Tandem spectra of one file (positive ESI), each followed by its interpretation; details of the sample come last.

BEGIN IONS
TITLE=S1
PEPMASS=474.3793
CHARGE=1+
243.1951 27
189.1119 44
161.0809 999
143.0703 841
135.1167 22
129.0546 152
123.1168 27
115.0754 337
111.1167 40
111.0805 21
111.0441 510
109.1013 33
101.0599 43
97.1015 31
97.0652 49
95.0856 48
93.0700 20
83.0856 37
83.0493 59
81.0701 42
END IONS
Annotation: Ion formula C26H52NO6+; adduct and structure open. Eluted at 11.7 min.
Assigned peaks: m/z 81.0701 C6H9+; m/z 83.0493 C5H7O+; m/z 95.0856 C7H11+; m/z 97.0652 C6H9O+; m/z 101.0599 C5H9O2+; m/z 111.0441 C6H7O2+; m/z 115.0754 C6H11O2+; m/z 129.0546 C6H9O3+; m/z 143.0703 C7H11O3+; m/z 161.0809 C7H13O4+; m/z 189.1119 C9H17O4+

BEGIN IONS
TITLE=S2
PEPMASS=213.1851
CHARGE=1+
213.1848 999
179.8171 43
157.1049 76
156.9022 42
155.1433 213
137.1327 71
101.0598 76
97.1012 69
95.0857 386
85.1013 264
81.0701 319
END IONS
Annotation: Ion formula C13H25O2+; adduct and structure open. Possibly formed in the source. Eluted at 11.7 min.
Assigned peaks: m/z 81.0701 C6H9+; m/z 85.1013 C6H13+; m/z 95.0857 C7H11+; m/z 97.1012 C7H13+; m/z 101.0598 C5H9O2+; m/z 137.1327 C10H17+ (C3H8O2 lost); m/z 155.1433 C10H19O+ (C3H6O lost); m/z 213.1848 C13H25O2+ (precursor)

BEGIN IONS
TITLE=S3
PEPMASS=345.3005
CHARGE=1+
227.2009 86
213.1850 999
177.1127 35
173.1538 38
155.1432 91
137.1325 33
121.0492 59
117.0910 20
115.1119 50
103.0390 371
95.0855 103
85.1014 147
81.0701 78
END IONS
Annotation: C20H41O4+; most likely C20H40O4 as [M+H]+. No structure assigned. Class: Fatty Acyls. Eluted at 11.7 min.
Assigned peaks: m/z 81.0701 C6H9+; m/z 85.1014 C6H13+; m/z 95.0855 C7H11+; m/z 103.0390 C4H7O3+; m/z 115.1119 C7H15O+; m/z 121.0492 C4H9O4+; m/z 155.1432 C10H19O+; m/z 213.1850 C13H25O2+; m/z 227.2009 C14H27O2+

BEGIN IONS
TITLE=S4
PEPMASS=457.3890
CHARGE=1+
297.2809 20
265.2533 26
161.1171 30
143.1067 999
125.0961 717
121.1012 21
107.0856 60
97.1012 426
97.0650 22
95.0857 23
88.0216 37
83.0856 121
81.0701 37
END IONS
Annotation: Tentative composition C27H53O5+. Eluted at 11.9 min.
Assigned peaks: m/z 83.0856 C6H11+; m/z 97.1012 C7H13+; m/z 107.0856 C8H11+; m/z 125.0961 C8H13O+; m/z 143.1067 C8H15O2+

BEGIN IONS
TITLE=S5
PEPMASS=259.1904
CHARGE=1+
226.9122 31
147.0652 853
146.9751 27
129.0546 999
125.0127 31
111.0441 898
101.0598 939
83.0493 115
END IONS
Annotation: Ion formula C14H27O4+; adduct and structure open. Class: Fatty Acyls. Eluted at 11.9 min.
Assigned peaks: m/z 83.0493 C5H7O+; m/z 101.0598 C5H9O2+; m/z 111.0441 C6H7O2+; m/z 129.0546 C6H9O3+; m/z 147.0652 C6H11O4+

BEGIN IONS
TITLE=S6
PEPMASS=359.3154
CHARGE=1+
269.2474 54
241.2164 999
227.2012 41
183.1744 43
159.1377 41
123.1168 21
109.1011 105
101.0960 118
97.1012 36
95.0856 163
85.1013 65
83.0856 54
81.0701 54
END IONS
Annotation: Tentative composition C21H43O4+. Eluted at 12.0 min.
Assigned peaks: m/z 81.0701 C6H9+; m/z 83.0856 C6H11+; m/z 85.1013 C6H13+; m/z 95.0856 C7H11+; m/z 101.0960 C6H13O+; m/z 109.1011 C8H13+; m/z 159.1377 C9H19O2+; m/z 183.1744 C12H23O+; m/z 227.2012 C14H27O2+; m/z 241.2164 C15H29O2+; m/z 269.2474 C17H33O2+ (C4H10O2 lost)

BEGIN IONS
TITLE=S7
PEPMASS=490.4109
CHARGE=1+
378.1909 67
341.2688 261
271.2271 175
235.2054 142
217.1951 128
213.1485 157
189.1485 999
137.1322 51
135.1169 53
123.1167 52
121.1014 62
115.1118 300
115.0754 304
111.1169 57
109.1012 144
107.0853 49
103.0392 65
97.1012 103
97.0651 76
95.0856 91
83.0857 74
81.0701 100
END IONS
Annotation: C27H56NO6+; most likely C27H52O6 as [M+NH4]+. No structure assigned. Eluted at 12.0 min.
Assigned peaks: m/z 81.0701 C6H9+; m/z 83.0857 C6H11+; m/z 95.0856 C7H11+; m/z 97.0651 C6H9O+; m/z 97.1012 C7H13+; m/z 103.0392 C4H7O3+; m/z 107.0853 C8H11+; m/z 109.1012 C8H13+; m/z 111.1169 C8H15+; m/z 115.0754 C6H11O2+; m/z 115.1118 C7H15O+; m/z 121.1014 C9H13+; m/z 123.1167 C9H15+; m/z 135.1169 C10H15+; m/z 137.1322 C10H17+; m/z 189.1485 C10H21O3+; m/z 213.1485 C12H21O3+; m/z 217.1951 C16H25+; m/z 235.2054 C16H27O+; m/z 271.2271 C16H31O3+

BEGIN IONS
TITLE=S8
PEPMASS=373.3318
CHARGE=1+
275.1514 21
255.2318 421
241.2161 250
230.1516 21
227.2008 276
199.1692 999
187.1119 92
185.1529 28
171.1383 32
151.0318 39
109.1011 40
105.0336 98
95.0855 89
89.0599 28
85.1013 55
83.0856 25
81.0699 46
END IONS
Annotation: Tentative composition C22H45O4+. Eluted at 12.1 min.
Assigned peaks: m/z 81.0699 C6H9+; m/z 85.1013 C6H13+; m/z 95.0855 C7H11+; m/z 199.1692 C12H23O2+; m/z 227.2008 C14H27O2+; m/z 241.2161 C15H29O2+; m/z 255.2318 C16H31O2+
Structure candidates for C22H44O4 [M+H]+, most likely first: 0.14 2-(2-octoxyethoxy)ethyl decanoate, CCCCCCCCCC(=O)OCCOCCOCCCCCCCC; 0.05 2-(2-hydroxyethoxy)ethyl octadecanoate, CCCCCCCCCCCCCCCCCC(=O)OCCOCCO; 0.81 something else

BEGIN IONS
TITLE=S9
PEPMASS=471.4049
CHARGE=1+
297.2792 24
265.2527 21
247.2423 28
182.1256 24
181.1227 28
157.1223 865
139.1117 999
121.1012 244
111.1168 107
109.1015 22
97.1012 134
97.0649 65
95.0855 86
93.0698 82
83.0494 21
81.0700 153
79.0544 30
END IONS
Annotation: Ion formula C28H55O5+; adduct and structure open. Eluted at 12.1 min.
Assigned peaks: m/z 81.0700 C6H9+; m/z 93.0698 C7H9+; m/z 95.0855 C7H11+; m/z 97.0649 C6H9O+; m/z 97.1012 C7H13+; m/z 111.1168 C8H15+; m/z 121.1012 C9H13+; m/z 139.1117 C9H15O+; m/z 157.1223 C9H17O2+

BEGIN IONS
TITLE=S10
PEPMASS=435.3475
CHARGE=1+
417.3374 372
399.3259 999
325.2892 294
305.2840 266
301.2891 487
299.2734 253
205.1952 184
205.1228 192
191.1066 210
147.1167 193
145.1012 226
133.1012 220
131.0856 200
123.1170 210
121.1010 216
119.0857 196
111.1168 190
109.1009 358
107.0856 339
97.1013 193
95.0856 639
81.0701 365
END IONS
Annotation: Ion formula C27H47O4+; adduct and structure open. Eluted at 12.1 min.
Assigned peaks: m/z 81.0701 C6H9+; m/z 95.0856 C7H11+; m/z 97.1013 C7H13+; m/z 107.0856 C8H11+; m/z 109.1009 C8H13+; m/z 111.1168 C8H15+; m/z 119.0857 C9H11+; m/z 121.1010 C9H13+; m/z 123.1170 C9H15+; m/z 131.0856 C10H11+; m/z 133.1012 C10H13+; m/z 145.1012 C11H13+; m/z 147.1167 C11H15+; m/z 191.1066 C12H15O2+; m/z 205.1228 C13H17O2+; m/z 205.1952 C15H25+; m/z 299.2734 C22H35+; m/z 301.2891 C22H37+; m/z 305.2840 C21H37O+; m/z 325.2892 C24H37+; m/z 399.3259 C27H43O2+ (2 H2O lost); m/z 417.3374 C27H45O3+ (H2O lost)

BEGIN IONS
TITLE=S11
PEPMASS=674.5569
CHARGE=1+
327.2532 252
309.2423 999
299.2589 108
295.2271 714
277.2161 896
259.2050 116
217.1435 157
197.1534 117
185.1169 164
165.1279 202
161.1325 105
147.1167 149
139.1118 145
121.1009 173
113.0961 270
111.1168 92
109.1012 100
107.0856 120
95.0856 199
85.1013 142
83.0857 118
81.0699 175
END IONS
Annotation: Ion formula C38H76NO8+; adduct and structure open. Eluted at 12.2 min.
Assigned peaks: m/z 81.0699 C6H9+; m/z 83.0857 C6H11+; m/z 85.1013 C6H13+; m/z 95.0856 C7H11+; m/z 107.0856 C8H11+; m/z 109.1012 C8H13+; m/z 111.1168 C8H15+; m/z 113.0961 C7H13O+; m/z 121.1009 C9H13+; m/z 139.1118 C9H15O+; m/z 147.1167 C11H15+; m/z 161.1325 C12H17+; m/z 165.1279 C11H17O+; m/z 185.1169 C10H17O3+; m/z 197.1534 C12H21O2+; m/z 217.1435 C11H21O4+; m/z 259.2050 C18H27O+; m/z 277.2161 C18H29O2+; m/z 295.2271 C18H31O3+; m/z 299.2589 C18H35O3+; m/z 309.2423 C19H33O3+; m/z 327.2532 C19H35O4+

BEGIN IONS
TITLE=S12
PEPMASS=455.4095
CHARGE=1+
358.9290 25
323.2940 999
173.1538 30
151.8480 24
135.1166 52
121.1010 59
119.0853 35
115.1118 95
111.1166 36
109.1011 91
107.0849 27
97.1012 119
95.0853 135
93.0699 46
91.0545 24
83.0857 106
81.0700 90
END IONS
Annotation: Tentative composition C28H55O4+. Eluted at 12.2 min.
Assigned peaks: m/z 81.0700 C6H9+; m/z 83.0857 C6H11+; m/z 93.0699 C7H9+; m/z 95.0853 C7H11+; m/z 97.1012 C7H13+; m/z 109.1011 C8H13+; m/z 115.1118 C7H15O+; m/z 121.1010 C9H13+; m/z 135.1166 C10H15+; m/z 323.2940 C21H39O2+

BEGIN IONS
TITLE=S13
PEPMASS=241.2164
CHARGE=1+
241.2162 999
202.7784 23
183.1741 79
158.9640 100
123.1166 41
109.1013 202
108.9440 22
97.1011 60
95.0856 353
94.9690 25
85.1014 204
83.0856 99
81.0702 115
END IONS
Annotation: Ion formula C15H29O2+; adduct and structure open. Class: Fatty Acyls. Eluted at 12.3 min.
Assigned peaks: m/z 81.0702 C6H9+; m/z 83.0856 C6H11+; m/z 85.1014 C6H13+; m/z 95.0856 C7H11+; m/z 97.1011 C7H13+; m/z 109.1013 C8H13+; m/z 123.1166 C9H15+; m/z 183.1741 C12H23O+ (C3H6O lost); m/z 241.2162 C15H29O2+ (precursor)

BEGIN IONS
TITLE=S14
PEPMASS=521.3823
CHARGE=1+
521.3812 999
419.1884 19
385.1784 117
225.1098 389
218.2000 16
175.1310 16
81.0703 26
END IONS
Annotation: C29H54NaO6+; most likely C29H54O6 as [M+Na]+. No structure assigned. Class: Fatty Acyls. Another ion of the same compound would help confirm this. Eluted at 12.3 min.
Assigned peaks: m/z 81.0703 C6H9+; m/z 225.1098 C10H18NaO4+; m/z 521.3812 C29H54NaO6+ (precursor)

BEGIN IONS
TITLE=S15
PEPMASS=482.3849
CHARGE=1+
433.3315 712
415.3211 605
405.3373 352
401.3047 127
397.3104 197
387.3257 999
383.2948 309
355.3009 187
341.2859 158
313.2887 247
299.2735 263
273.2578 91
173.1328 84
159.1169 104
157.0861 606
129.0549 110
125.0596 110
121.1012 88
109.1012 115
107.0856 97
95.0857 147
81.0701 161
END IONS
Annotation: C28H52NO5+; most likely C28H48O5 as [M+NH4]+. No structure assigned. Eluted at 12.4 min.
Assigned peaks: m/z 81.0701 C6H9+; m/z 95.0857 C7H11+; m/z 107.0856 C8H11+; m/z 109.1012 C8H13+; m/z 121.1012 C9H13+; m/z 125.0596 C7H9O2+; m/z 129.0549 C6H9O3+; m/z 157.0861 C8H13O3+; m/z 159.1169 C12H15+; m/z 173.1328 C13H17+; m/z 273.2578 C20H33+; m/z 383.2948 C26H39O2+ (C2H13NO3 lost); m/z 387.3257 C26H43O2+ (C2H9NO3 lost); m/z 397.3104 C27H41O2+ (CH11NO3 lost); m/z 401.3047 C26H41O3+ (C2H11NO2 lost); m/z 405.3373 C26H45O3+ (C2H7NO2 lost); m/z 415.3211 C27H43O3+ (CH9NO2 lost); m/z 433.3315 C27H45O4+ (CH7NO lost)

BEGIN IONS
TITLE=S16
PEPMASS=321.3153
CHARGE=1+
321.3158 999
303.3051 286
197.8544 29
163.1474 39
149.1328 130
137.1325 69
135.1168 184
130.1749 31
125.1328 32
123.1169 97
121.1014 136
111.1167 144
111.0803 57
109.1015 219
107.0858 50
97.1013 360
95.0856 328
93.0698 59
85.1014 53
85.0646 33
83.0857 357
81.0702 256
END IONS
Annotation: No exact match. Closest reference: FA 18:1 ([M+H-H2O]+ 265.2526), shifted by +56.0626 (+C4H8). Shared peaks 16, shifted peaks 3. Ion formula C22H41O+. Reads as C4H8 more (longer chain). Treat the relationship as a lead only. Eluted at 12.5 min.
Assigned peaks: m/z 81.0702 C6H9+; m/z 83.0857 C6H11+; m/z 85.0646 C5H9O+; m/z 85.1014 C6H13+; m/z 93.0698 C7H9+; m/z 95.0856 C7H11+; m/z 97.1013 C7H13+; m/z 107.0858 C8H11+; m/z 109.1015 C8H13+; m/z 111.0803 C7H11O+; m/z 111.1167 C8H15+; m/z 121.1014 C9H13+; m/z 123.1169 C9H15+; m/z 125.1328 C9H17+; m/z 135.1168 C10H15+; m/z 137.1325 C10H17+; m/z 149.1328 C11H17+; m/z 163.1474 C12H19+; m/z 303.3051 C22H39+ (H2O lost); m/z 321.3158 C22H41O+ (precursor)

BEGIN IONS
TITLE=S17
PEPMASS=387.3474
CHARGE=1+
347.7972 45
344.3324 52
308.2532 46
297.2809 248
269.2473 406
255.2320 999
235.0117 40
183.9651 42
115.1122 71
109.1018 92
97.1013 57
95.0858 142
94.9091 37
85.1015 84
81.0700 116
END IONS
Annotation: C23H47O4+; most likely C23H46O4 as [M+H]+. No structure assigned. Class: Fatty Acyls. Eluted at 12.7 min.
Assigned peaks: m/z 81.0700 C6H9+; m/z 85.1015 C6H13+; m/z 95.0858 C7H11+; m/z 97.1013 C7H13+; m/z 109.1018 C8H13+; m/z 115.1122 C7H15O+; m/z 255.2320 C16H31O2+; m/z 269.2473 C17H33O2+
Structure candidates for C23H46O4 [M+H]+, most likely first: 0.12 2-(2-pentoxyethoxy)ethyl tetradecanoate, CCCCCCCCCCCCCC(=O)OCCOCCOCCCCC; 0.88 something else

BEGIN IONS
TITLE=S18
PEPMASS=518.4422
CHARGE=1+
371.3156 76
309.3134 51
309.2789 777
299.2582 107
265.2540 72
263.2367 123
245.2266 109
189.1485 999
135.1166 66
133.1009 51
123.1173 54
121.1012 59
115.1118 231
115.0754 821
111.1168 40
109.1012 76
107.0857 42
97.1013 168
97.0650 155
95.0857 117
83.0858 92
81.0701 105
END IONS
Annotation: C29H60NO6+; most likely C29H56O6 as [M+NH4]+. No structure assigned. Class: Fatty Acyls. Eluted at 12.8 min.
Assigned peaks: m/z 81.0701 C6H9+; m/z 83.0858 C6H11+; m/z 95.0857 C7H11+; m/z 97.0650 C6H9O+; m/z 97.1013 C7H13+; m/z 107.0857 C8H11+; m/z 109.1012 C8H13+; m/z 111.1168 C8H15+; m/z 115.0754 C6H11O2+; m/z 115.1118 C7H15O+; m/z 121.1012 C9H13+; m/z 123.1173 C9H15+; m/z 133.1009 C10H13+; m/z 135.1166 C10H15+; m/z 189.1485 C10H21O3+; m/z 245.2266 C18H29+; m/z 263.2367 C18H31O+; m/z 299.2582 C18H35O3+; m/z 371.3156 C22H43O4+

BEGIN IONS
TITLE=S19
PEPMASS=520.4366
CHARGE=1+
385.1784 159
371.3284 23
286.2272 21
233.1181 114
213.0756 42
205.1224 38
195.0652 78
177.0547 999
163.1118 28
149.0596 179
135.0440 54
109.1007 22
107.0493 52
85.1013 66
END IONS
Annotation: C32H58NO4+; most likely C32H54O4 as [M+NH4]+. No structure assigned. Eluted at 12.8 min.
Assigned peaks: m/z 85.1013 C6H13+; m/z 107.0493 C7H7O+; m/z 135.0440 C8H7O2+; m/z 149.0596 C9H9O2+; m/z 177.0547 C10H9O3+; m/z 195.0652 C10H11O4+; m/z 233.1181 C14H17O3+

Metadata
Source given for the study: environmental samples
Acquired on: Q Exactive
Preparation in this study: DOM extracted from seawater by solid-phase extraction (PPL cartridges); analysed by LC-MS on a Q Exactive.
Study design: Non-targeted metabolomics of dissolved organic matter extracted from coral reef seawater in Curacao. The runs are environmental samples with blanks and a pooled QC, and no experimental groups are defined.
Sample: material: coral reef seawater dissolved organic matter; extract: solid-phase extraction (PPL); setting: coral reef; method: Q Exactive LC-MS
Project: DOM - Curacao Coral Reef
